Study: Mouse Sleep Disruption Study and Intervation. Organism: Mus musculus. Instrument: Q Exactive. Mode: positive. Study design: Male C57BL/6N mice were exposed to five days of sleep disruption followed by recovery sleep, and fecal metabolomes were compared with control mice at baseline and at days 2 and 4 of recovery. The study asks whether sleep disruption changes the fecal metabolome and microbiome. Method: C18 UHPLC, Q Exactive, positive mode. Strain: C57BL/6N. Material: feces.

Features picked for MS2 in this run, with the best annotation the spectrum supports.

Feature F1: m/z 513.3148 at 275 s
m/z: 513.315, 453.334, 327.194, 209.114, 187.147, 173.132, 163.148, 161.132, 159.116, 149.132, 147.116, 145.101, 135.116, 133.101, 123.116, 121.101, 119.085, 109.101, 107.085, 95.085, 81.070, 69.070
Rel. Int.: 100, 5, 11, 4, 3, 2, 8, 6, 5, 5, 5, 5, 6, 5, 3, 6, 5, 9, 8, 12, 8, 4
assignment: C29H46NaO6+ precursor, -, -, C10H18NaO3+, C14H19+, C13H17+, C12H19+, C12H17+, C12H15+, C11H17+, C11H15+, C11H13+, C10H15+, C10H13+, C9H15+, C9H13+, C9H11+, C8H13+, C8H11+, C7H11+, C6H9+, C5H9+
Annotation?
C29H46NaO6+; most likely C29H46O6 as [M+Na]+. No structure assigned.
Chance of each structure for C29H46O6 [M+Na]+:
  C=C(C)C(CC(O)C(C)(O)C1CCC2C3=CC(=O)C4CC(O)C(O)CC4(C)C3CCC21C)C(C)O: 11%
  none of these: 89%

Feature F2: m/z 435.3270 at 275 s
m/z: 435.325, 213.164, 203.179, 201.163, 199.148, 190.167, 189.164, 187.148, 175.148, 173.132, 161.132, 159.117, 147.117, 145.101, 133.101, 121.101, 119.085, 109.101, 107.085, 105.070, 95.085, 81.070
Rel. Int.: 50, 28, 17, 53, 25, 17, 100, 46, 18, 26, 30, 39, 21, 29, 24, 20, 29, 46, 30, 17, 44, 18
assignment: C30H43O2+ precursor, C16H21+, C15H23+, C15H21+, C15H19+, -, C14H21+, C14H19+, C13H19+, C13H17+, C12H17+, C12H15+, C11H15+, C11H13+, C10H13+, C9H13+, C9H11+, C8H13+, C8H11+, C8H9+, C7H11+, C6H9+
Identity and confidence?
Ion formula C30H43O2+; adduct and structure open.

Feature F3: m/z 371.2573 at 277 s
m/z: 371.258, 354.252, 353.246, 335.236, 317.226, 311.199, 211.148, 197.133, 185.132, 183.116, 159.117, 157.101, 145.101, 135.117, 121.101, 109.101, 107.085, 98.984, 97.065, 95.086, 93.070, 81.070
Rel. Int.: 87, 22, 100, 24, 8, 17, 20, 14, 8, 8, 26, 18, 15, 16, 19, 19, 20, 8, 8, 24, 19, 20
assignment: C24H35O3+ precursor, -, C24H33O2+, C24H31O+, C24H29+, -, C16H19+, C15H17+, C14H17+, C14H15+, C12H15+, C12H13+, C11H13+, C10H15+, C9H13+, C8H13+, C8H11+, -, -, C7H11+, C7H9+, C6H9+
What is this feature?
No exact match. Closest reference: Deoxycholic acid, CC(CCC(=O)O)C1CCC2C3CCC4CC(O)CCC4(C)C3CC(O)C12C ([M+H-H2O]+ 375.2894), shifted by -4.0313 (-H4). That gives C24H35O3+. The formula is firmer than the structure.

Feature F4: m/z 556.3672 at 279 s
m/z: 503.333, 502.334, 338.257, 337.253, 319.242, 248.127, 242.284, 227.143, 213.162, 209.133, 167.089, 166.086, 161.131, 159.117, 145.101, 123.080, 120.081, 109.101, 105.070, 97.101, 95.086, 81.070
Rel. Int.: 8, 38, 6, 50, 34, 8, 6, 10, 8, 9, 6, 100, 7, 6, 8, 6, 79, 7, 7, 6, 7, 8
assignment: -, C30H48NO3S+, -, -, -, C14H18NO3+, -, C16H19O+, C16H21+, C16H17+, -, C9H12NO2+, C12H17+, C12H15+, C11H13+, -, C8H10N+, -, C8H9+, -, C7H11+, -
What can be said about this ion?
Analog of Met-CA (CSCCC(NC(=O)CCC(C)C1CCC2C3C(O)CC4CC(O)CCC4(C)C3CC(O)C12C)C(=O)O); mass difference +16.0313, +CH4. Ion C30H54NO6S+, neutral C30H53NO6S. The scaffold is a hypothesis.

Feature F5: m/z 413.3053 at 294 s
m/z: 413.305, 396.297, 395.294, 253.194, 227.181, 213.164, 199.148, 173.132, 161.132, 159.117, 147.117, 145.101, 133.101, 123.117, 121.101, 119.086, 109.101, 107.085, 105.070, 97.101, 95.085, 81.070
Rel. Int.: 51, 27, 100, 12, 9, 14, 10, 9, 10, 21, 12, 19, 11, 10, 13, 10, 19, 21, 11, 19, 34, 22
assignment: C27H41O3+ precursor, -, C27H39O2+, C19H25+, -, C16H21+, C15H19+, C13H17+, C12H17+, C12H15+, C11H15+, C11H13+, C10H13+, -, C9H13+, C9H11+, C8H13+, C8H11+, C8H9+, -, C7H11+, -
What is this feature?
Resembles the [M+H-2H2O]+ spectrum of a known compound (CC(CCCC(CO)C(=O)O)C1CCC2C3C(O)CC4CC(O)CCC4(C)C3CC(O)C12C, m/z 431.3156); the precursor differs by -H2O. That gives C27H41O3+. Treat the relationship as a lead only.

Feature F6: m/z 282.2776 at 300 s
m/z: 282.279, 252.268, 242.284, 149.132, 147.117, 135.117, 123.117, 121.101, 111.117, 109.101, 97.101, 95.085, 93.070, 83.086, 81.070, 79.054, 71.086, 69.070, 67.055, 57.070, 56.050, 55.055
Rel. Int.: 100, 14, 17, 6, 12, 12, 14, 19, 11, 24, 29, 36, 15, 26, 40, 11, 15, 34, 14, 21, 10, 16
assignment: C18H36NO+ precursor, C17H34N+, -, C11H17+, C11H15+, C10H15+, C9H15+, C9H13+, C8H15+, C8H13+, C7H13+, C7H11+, C7H9+, C6H11+, C6H9+, C6H7+, C5H11+, C5H9+, C5H7+, C4H9+, C3H6N+, C4H7+
Annotation?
Ion formula C18H36NO+; adduct and structure open.

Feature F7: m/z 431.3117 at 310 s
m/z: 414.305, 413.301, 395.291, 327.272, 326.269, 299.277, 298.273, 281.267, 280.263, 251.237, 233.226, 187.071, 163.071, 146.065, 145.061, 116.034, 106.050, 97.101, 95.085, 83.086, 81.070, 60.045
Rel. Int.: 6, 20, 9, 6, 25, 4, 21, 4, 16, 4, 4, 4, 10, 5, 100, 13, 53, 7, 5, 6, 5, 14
assignment: -, C22H41N2O5+, C22H39N2O4+, -, C19H36NO3+, -, C18H36NO2+, -, C18H34NO+, C17H31O+, C17H29+, C7H11N2O4+, C5H11N2O4+, -, C5H9N2O3+, C4H6NO3+, C3H8NO3+, C7H13+, C7H11+, C6H11+, C6H9+, C2H6NO+
What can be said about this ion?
C22H43N2O6+; most likely C22H42N2O6 as [M+H]+. No structure assigned. Class: Carboxylic acids and derivatives.
Chance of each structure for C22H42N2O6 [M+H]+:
  N-3-hydroxy-13-methyl-hexadecanoyl glycyl-serine, CC(C)CCCCCCCCCCCC(O)CC(=O)NCC(=O)NC(CO)C(=O)O: 30%
  CCCCCCCCCCCCCCC(O)CC(=O)NCC(=O)NC(CO)C(=O)O (in silico): 3%
  CCCC(C)CCCCCCCCCC(O)CC(=O)NCC(=O)NC(CO)C(=O)O: 3%
  none of these: 64%
